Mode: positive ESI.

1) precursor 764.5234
trace (≤ 10 %): 86.095 627.545 760.580 146.982 623.513 628.533 120.965 125.001 [C2H6O4P+] 601.506 385.287 761.481 182.018 760.629 641.498
minor (10–30 %): 761.589 185.080 [C9H13O4+] 101.071
dominant (> 70 %): 184.073 [C5H15NO4P+]
What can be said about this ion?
Best ion formula, uncertain: C43H75NO8P+. Retention 853 s.

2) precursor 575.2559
trace (≤ 10 %): 238.109 [C9H17FNO5+] 398.190 [C30H24N+] 264.117 294.164 [C20H21FN+] 264.082 [C17H11FNO+] 248.083 316.155 278.129 300.113 320.147 306.133 [C16H20NO5+] 252.112 318.161 251.100 317.156 324.253 257.993 282.905 428.198 466.126 336.224 336.143 356.171 553.547
minor (10–30 %): 292.150 [C20H19FN+] 467.208 [C30H29NO4+•] 276.121 380.167 [C26H21FN2+•] 422.216 [C29H27FN2+•] 441.221 [C30H30FO2+] 276.082 362.149
major (30–70 %): 575.258 [precursor] 250.102 [C17H13FN+] 466.208 [C26H30N2O6+•]
dominant (> 70 %): 440.225
Best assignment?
para-Hydroxyatorvastatin, CC(C)c1c(C(=O)Nc2ccc(O)cc2)c(-c2ccccc2)c(-c2ccc(F)cc2)n1CCC(O)CC(O)CC(=O)O or a close isomer (C33H35FN2O6, [M+H]+). Likely class: Pyrroles. Estimated probability 0.92. Retention 368 s.
Chance of each structure for C33H35FN2O6 [M+H]+: 0.39 para-Hydroxyatorvastatin, CC(C)c1c(C(=O)Nc2ccc(O)cc2)c(-c2ccccc2)c(-c2ccc(F)cc2)n1CCC(O)CC(O)CC(=O)O; 0.12 ortho-Hydroxyatorvastatin, CC(C)c1c(C(=O)Nc2ccccc2O)c(-c2ccccc2)c(-c2ccc(F)cc2)n1CCC(O)CC(O)CC(=O)O; 0.49 something else

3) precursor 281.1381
trace (≤ 10 %): 201.056 100.045 244.140 255.190 221.079 83.083 212.071 111.020 123.144 85.026 108.085 119.088 165.128 [C11H17O+] 115.054 [C9H7+] 207.028 220.937 87.048 97.101 [C7H13+] 99.926 133.088 263.159 91.038 149.095
minor (10–30 %): 147.065 [C6H11O4+] 136.081 107.089 129.056 111.045 83.049 [C5H7O+] 130.060
dominant (> 70 %): 135.081 [C9H11O+]
What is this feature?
The ion is C15H21O5+. Estimated probability 0.93. Retention 371 s.

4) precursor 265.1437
trace (≤ 10 %): 184.074 154.943 136.931 135.045 [C8H7O2+] 112.990 265.144 [precursor] 119.087 167.062 178.975 139.033 225.111 [C12H17O4+ loss of C3H4] 125.151 124.997 160.990 208.007 108.054 131.006 225.139 226.939 85.103 95.086 132.995 173.133 231.952 225.008 104.106 170.909 179.145 226.008
minor (10–30 %): 153.054 [C8H9O3+] 224.136
dominant (> 70 %): 223.133 [C13H19O3+ loss of C2H2O]
What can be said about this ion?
The ion is C15H21O4+. Estimated probability 0.93. Retention 408 s.

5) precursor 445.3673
trace (≤ 10 %): 153.126 203.100 245.154 [C16H21O2+] 167.054 109.104 207.098 308.308 184.078 181.080 165.055 [C9H9O3+] 181.195 [C13H25+] 277.211 418.372 290.291 125.134 97.063
minor (10–30 %): 83.086 [C6H11+] 165.090 [C10H13O2+] 85.101 [C6H13+] 123.118 95.084 135.117 [C10H15+] 163.149 [C12H19+] 417.373 [C28H49O2+ loss of CO] 193.084 97.100 81.069 [C6H9+] 107.085 [C8H11+] 427.358 [C29H47O2+ loss of H2O] 217.121 [C14H17O2+] 231.140
major (30–70 %): 139.076 [C8H11O2+] 307.300 [C21H39O+] 289.288 [C21H37+] 111.117 [C8H15+]
dominant (> 70 %): 445.366 [precursor]
Best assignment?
The ion is C29H49O3+. Estimated probability 0.90. Retention 767 s.

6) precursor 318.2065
trace (≤ 10 %): 121.086 258.103 131.048 154.124 316.201 114.062 255.258 122.115 226.108 233.980 300.289 154.943 207.916 99.120 118.921 226.921 216.056 204.109 292.152 273.198 149.060 270.987 82.955 261.120
minor (10–30 %): 83.085 [C6H11+] 153.128 126.136
dominant (> 70 %): 166.087 [C9H12NO2+] 318.205 [precursor] 120.081 [C8H10N+] 125.132 [C9H17+]
Best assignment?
The ion is C19H28NO3+. Likely class: Carboxylic acids and derivatives. Estimated probability 1.00. Retention 380 s.

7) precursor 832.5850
trace (≤ 10 %): 595.465 646.485 778.530 650.520 652.542 [C39H75NO4P+] 830.553 770.483 185.074 652.611 650.583 651.532 267.004 177.168 629.557 489.233 164.991 645.483 628.550 769.467 776.588 830.655 720.459 829.666
minor (10–30 %): 829.562 828.556 649.520 [C43H69O4+] 124.998 773.506 86.096 [C5H12N+]
major (30–70 %): 832.584 [precursor] 146.982
dominant (> 70 %): 184.073 [C5H15NO4P+]
What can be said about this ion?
[M+H]+ of PC 40:7, C48H82NO8P. Estimated probability 0.96. Retention 847 s.

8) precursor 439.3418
trace (≤ 10 %): 439.340 [precursor] 287.237 423.335 253.192 357.315 [C25H41O+ loss of CH6O4] 147.116 [C11H15+] 405.335 401.311 279.229 387.318 149.096 [C10H13O+] 419.312 121.065 [C8H9O+] 317.253 358.317 145.099 343.260 161.132 [C12H17+] 289.216 402.309 99.083 256.129 149.131 253.106 134.102 141.124 400.243
minor (10–30 %): 385.308 422.335 375.323 305.250 377.342 [C25H45O2+ loss of CH2O3] 404.327 173.134
major (30–70 %): 403.321 [C26H43O3+ loss of 2 H2O]
dominant (> 70 %): 421.331 [C26H45O4+ loss of H2O]
Which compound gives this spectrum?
The ion is C26H47O5+. Estimated probability 0.92. Retention 513 s.

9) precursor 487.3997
trace (≤ 10 %): 95.087 263.047 455.355 151.114 300.263 136.122 377.269 179.147 155.107 [C9H15O2+] 161.134 264.242 175.149 [C13H19+] 84.094 473.374 94.071 111.116 [C8H15+] 283.252 485.254 319.186 189.168 81.071 [C6H9+]
minor (10–30 %): 375.172 83.087 431.236 319.112 282.252 263.239 172.140 245.228 109.100 [C8H13+]
major (30–70 %): 153.127 [C10H17O+] 281.250 299.258 [C18H35O3+] 135.117 [C10H15+] 485.324
dominant (> 70 %): 171.138 [C10H19O2+]
What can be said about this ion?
Likely formula C28H54O6 ([M+H]+, ion C28H55O6+). Likely class: Fatty Acyls. Estimated probability 0.90. Retention 556 s.

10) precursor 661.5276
trace (≤ 10 %): 185.075 124.998 [C4HN2O3+]
minor (10–30 %): 661.530 [precursor]
dominant (> 70 %): 184.074 [C5H15NO4P+]
Which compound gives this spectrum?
Likely formula C36H73N2O6P ([M+H]+, ion C36H74N2O6P+). Likely class: Sphingolipids. Estimated probability 0.99. Retention 634 s.

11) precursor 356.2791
trace (≤ 10 %): 297.213 351.169 303.208 144.103 336.255 273.227 337.240 149.083 166.039 83.073 253.078 328.161 107.083 204.023 111.081 [C7H11O+] 97.070 313.976 263.249 324.401 110.073 185.173 298.214 300.899 321.248 243.104 288.026 315.151 333.168 165.032 222.887 285.023 314.987 299.208
major (30–70 %): 85.028 [C4H5O2+]
dominant (> 70 %): 356.279 [precursor]
What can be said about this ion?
The ion is C20H38NO4+. Likely class: Fatty Acyls. Estimated probability 0.95. Retention 346 s.

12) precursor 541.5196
trace (≤ 10 %): 539.263 538.314 476.451 85.102 205.133 110.106 448.381 184.076 239.237
minor (10–30 %): 256.271 272.268
dominant (> 70 %): 271.264 [C17H35O2+]
Identity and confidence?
The ion is C34H69O4+. Estimated probability 0.96. Retention 701 s.

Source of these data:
Sample origin: Homo sapiens
Mass spectrometer: maXis 4G
Preparation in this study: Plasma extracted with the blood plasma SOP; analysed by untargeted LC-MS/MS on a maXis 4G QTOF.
Material: blood plasma
Clinical group: liver cirrhosis
Dataset: Nobel twin study blood plasma
Keywords: blood, serum, twins, NAFLD, Cirrhosis
Repository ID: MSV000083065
